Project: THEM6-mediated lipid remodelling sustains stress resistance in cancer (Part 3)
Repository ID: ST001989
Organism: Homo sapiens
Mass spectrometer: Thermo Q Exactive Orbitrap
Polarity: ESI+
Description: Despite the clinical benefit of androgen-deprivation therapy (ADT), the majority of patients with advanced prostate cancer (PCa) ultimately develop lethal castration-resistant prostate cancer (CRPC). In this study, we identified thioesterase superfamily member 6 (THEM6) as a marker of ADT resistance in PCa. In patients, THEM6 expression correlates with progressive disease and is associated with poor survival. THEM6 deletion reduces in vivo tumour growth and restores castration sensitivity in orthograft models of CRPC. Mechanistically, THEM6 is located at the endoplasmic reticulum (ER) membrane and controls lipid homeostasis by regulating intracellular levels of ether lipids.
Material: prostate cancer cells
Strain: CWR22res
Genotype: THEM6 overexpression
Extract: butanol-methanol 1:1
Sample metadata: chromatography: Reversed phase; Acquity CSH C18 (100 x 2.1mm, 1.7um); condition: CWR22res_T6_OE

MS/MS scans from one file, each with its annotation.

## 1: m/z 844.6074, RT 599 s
S [above 50% of base peak]: 659.596 [C43H79O4+] | W [below 15%]: 367.230	95.085 [C7H11+]	627.691	636.507	90.076	195.079
Lipid: PS 40:2 (C46H86NO10P, [M+H]+). Sum composition; the individual chains are not resolved.

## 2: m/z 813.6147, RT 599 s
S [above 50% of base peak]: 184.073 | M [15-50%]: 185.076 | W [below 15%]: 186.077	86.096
No annotation.

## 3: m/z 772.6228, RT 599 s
S [above 50% of base peak]: 184.073 [C5H15NO4P+] | W [below 15%]: 772.620 [C44H87NO7P+ precursor]
Lipid PC O-36:2 (C44H86NO7P, [M+H]+); chains and positions are not fixed. Confidence 0.98.

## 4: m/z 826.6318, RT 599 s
S [above 50% of base peak]: 184.073 [C5H15NO4P+] | W [below 15%]: 522.613	705.615 [C41H86O6P+]	767.490	335.362	247.967	212.815	198.190
Ion formula C47H89NO8P+; adduct and structure open. Class: Glycerophospholipids. Confidence 0.93.

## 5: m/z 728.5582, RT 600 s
S [above 50% of base peak]: 337.272 [C21H37O3+] | M [15-50%]: 392.292	339.288 [C21H39O3+] | W [below 15%]: 365.303 [C23H41O3+]	587.535	390.275 [C20H41NO4P+]	83.085 [C6H11+]	81.070 [C6H9+]	95.085 [C7H11+]	337.231	109.101	307.298	97.064	97.101
Ion C41H79NO7P+, likely [M+H]+ of C41H78NO7P; structure open. Class: Glycerophospholipids. Confidence 0.97.

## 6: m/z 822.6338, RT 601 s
S [above 50% of base peak]: 184.073 [C5H15NO4P+] | W [below 15%]: 822.631 [C48H89NO7P+ precursor]	214.955	206.054	392.655	637.573	613.077	346.056	141.915
Lipid: PC O-40:5 (C48H88NO7P, [M+H]+).

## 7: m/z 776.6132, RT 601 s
S [above 50% of base peak]: 184.073 [C5H15NO4P+] | W [below 15%]: 258.177	327.851	413.423	111.948	521.237	105.111	183.204
Level 3: PC 35:0 | C43H86NO8P | [M+H]+.

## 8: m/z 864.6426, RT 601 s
S [above 50% of base peak]: 184.073 [C5H15NO4P+] | W [below 15%]: 673.527 [C42H74O4P+]	472.558	834.501	356.157	289.735	300.914	73.890
phosphatidylcholine; PC 42:5; C50H90NO8P; [M+H]+.

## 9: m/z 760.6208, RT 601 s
S [above 50% of base peak]: 184.073 [C5H15NO4P+] | W [below 15%]: 760.617 [C43H87NO7P+ precursor]
Lipid PC O-35:1 (C43H86NO7P, [M+H]+); chains and positions are not fixed. Confidence 0.93.

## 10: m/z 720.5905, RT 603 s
S [above 50% of base peak]: 184.073 [C5H15NO4P+] | W [below 15%]: 720.586 [C40H83NO7P+ precursor]	473.326	456.172	298.704
[M+H]+ of PC O-32:0, C40H82NO7P (rule-based lipid annotation).

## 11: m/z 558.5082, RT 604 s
S [above 50% of base peak]: 523.469 [C33H63O4+ (loss of H2O + NH3)]	313.272 [C19H37O3+] | M [15-50%]: 285.241 [C17H33O3+]	502.801	187.232	272.986
diacylglycerol; DG 14:0_16:0; C33H64O5; [M+NH4]+.

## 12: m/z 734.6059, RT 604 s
S [above 50% of base peak]: 184.073 [C5H15NO4P+] | W [below 15%]: 734.604 [C41H85NO7P+ precursor]
Ion C41H85NO7P+, likely [M+H]+ of C41H84NO7P; structure open. Class: Glycerophospholipids. Confidence 0.98.

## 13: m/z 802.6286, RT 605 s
S [above 50% of base peak]: 184.073 [C5H15NO4P+] | W [below 15%]: 802.623 [C45H89NO8P+ precursor]	729.938	347.778	454.080	329.014	369.102	69.927
[M+H]+ of PC 37:1, C45H88NO8P (rule-based lipid annotation). Sum composition; the individual chains are not resolved.

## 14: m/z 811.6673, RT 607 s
S [above 50% of base peak]: 184.073 [C5H15NO4P+] | W [below 15%]: 628.534
[M+H]+ of SM 42:3;O2, C47H91N2O6P (rule-based lipid annotation). Only the total of carbons and double bonds is known.

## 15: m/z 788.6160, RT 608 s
S [above 50% of base peak]: 184.073 [C5H15NO4P+] | W [below 15%]: 788.614 [C44H87NO8P+ precursor]
Ion C44H87NO8P+, likely [M+H]+ of C44H86NO8P; structure open. Class: Glycerophospholipids. Confidence 0.95.

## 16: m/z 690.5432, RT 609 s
S [above 50% of base peak]: 313.272 [C19H37O3+] | M [15-50%]: 87.037	677.218	253.116
Ion formula C38H77NO7P+; adduct and structure open. Class: Glycerophospholipids. Confidence 0.97.

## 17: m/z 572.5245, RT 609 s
S [above 50% of base peak]: 537.486 [C34H65O4+ (loss of H2O + NH3)]	299.256	313.272 [C19H37O3+] | M [15-50%]: 327.287 [C20H39O3+]	285.243 [C20H31N+•]	492.369	555.418	554.952	208.143	69.053
The ion is best explained as C34H70NO5+.

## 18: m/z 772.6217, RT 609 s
S [above 50% of base peak]: 184.073 [C5H15NO4P+] | W [below 15%]: 631.564 [C41H75O4+]	772.620 [C44H87NO7P+ precursor]
ether phosphatidylcholine; PC O-36:2; C44H86NO7P; [M+H]+. Only the total of carbons and double bonds is known.

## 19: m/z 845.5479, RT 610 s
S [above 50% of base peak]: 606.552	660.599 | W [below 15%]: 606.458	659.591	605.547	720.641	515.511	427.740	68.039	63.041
No annotation.

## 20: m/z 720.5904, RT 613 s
S [above 50% of base peak]: 184.073 [C5H15NO4P+] | M [15-50%]: 605.548 [C39H73O4+] | W [below 15%]: 579.538	720.590 [C40H83NO7P+ precursor]	616.065	400.186	225.079
[M+H]+ of PC O-32:0, C40H82NO7P (rule-based lipid annotation).

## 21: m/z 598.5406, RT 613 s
S [above 50% of base peak]: 563.500 [C36H67O4+ (loss of H2O + NH3)]	299.257 [C18H35O3+]	339.288 [C21H39O3+] | M [15-50%]: 327.287	311.256	242.744	177.945	137.075	102.016	234.013	154.097
[M+NH4]+ of DG 33:1, C36H68O5 (rule-based lipid annotation).

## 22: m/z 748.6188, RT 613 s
S [above 50% of base peak]: 607.555	184.073 [C5H15NO4P+] | W [below 15%]: 606.552	605.548 [C39H73O4+]	748.619 [C42H87NO7P+ precursor]	95.085
Level 3: PC O-34:0 | C42H86NO7P | [M+H]+.

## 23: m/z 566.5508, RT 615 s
S [above 50% of base peak]: 264.267 [C18H34N+] | M [15-50%]: 548.537 [C36H70NO2+ (loss of H2O)] | W [below 15%]: 282.279 [C18H36NO+]	530.525	252.268 [C17H34N+]	338.089	240.182	363.092	121.927	185.915
Cer 18:1;O2/18:0, C36H71NO3, [M+H]+; ceramide by its class-specific fragments. Double-bond positions are not determined.

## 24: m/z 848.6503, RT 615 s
S [above 50% of base peak]: 184.073 [C5H15NO4P+] | W [below 15%]: 280.765	597.836	345.118	235.980
Lipid: PC O-42:6 (C50H90NO7P, [M+H]+).

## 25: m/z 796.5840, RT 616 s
S [above 50% of base peak]: 184.073 [C5H15NO4P+]	655.565 [C43H75O4+] | M [15-50%]: 369.334 [C23H45O3+] | W [below 15%]: 655.460	203.179 [C15H23+]	576.697	604.494 [C37H66NO5+]	95.085	685.989	637.482	86.096	118.855	227.277	351.888
Ion formula C45H83NO8P+; adduct and structure open. Class: Glycerophospholipids. Confidence 1.00.

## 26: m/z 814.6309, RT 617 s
S [above 50% of base peak]: 184.073 [C5H15NO4P+] | W [below 15%]: 814.629 [C46H89NO8P+ precursor]
Ion C46H89NO8P+, likely [M+H]+ of C46H88NO8P; structure open. Class: Glycerophospholipids. Confidence 1.00.

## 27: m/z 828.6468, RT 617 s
S [above 50% of base peak]: 184.073 [C5H15NO4P+] | W [below 15%]: 240.924	338.898	383.816	95.088	83.951
Ion formula C47H91NO8P+; adduct and structure open. Class: Glycerophospholipids. Confidence 0.98.

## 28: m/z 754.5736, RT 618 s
S [above 50% of base peak]: 363.288 [C23H39O3+] | M [15-50%]: 392.290 [C20H43NO4P+] | W [below 15%]: 391.318 [C25H43O3+]	67.054 [C5H7+]	271.240	95.085 [C7H11+]	380.755	171.134	307.299 [C21H39O+]	156.148	681.970	433.894	84.102
Ion formula C43H81NO7P+; adduct and structure open. Class: Glycerophospholipids. Confidence 1.00.

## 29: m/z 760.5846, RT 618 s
S [above 50% of base peak]: 184.073 [C5H15NO4P+] | M [15-50%]: 313.273 [C19H37O3+]	563.539 [C37H71O3+] | W [below 15%]: 339.288 [C21H39O3+]	97.101 [C7H13+]	83.085
PC 34:1, C42H82NO8P, [M+H]+; phosphatidylcholine by its class-specific fragments.

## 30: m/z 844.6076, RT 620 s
S [above 50% of base peak]: 605.551 [C39H73O4+]	659.592 | M [15-50%]: 184.073	330.832	90.862 | W [below 15%]: 279.084	152.120
Level 3: PS 40:2 | C46H86NO10P | [M+H]+. Only the total of carbons and double bonds is known.

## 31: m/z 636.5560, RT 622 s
S [above 50% of base peak]: 313.272 [C19H37O3+]	363.286	339.289 [C21H39O3+]	601.518 [C39H69O4+ (loss of H2O + NH3)]	629.086 | M [15-50%]: 470.362	180.022
DG 36:3, C39H70O5, [M+NH4]+; diacylglycerol by its class-specific fragments.

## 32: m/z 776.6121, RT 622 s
S [above 50% of base peak]: 184.073 [C5H15NO4P+] | W [below 15%]: 185.076	186.077
Level 3: PC 35:0 | C43H86NO8P | [M+H]+.

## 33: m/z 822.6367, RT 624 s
S [above 50% of base peak]: 184.073 [C5H15NO4P+] | W [below 15%]: 822.634 [C48H89NO7P+ precursor]	547.150	731.577	391.927	78.008
Lipid: PC O-40:5 (C48H88NO7P, [M+H]+).
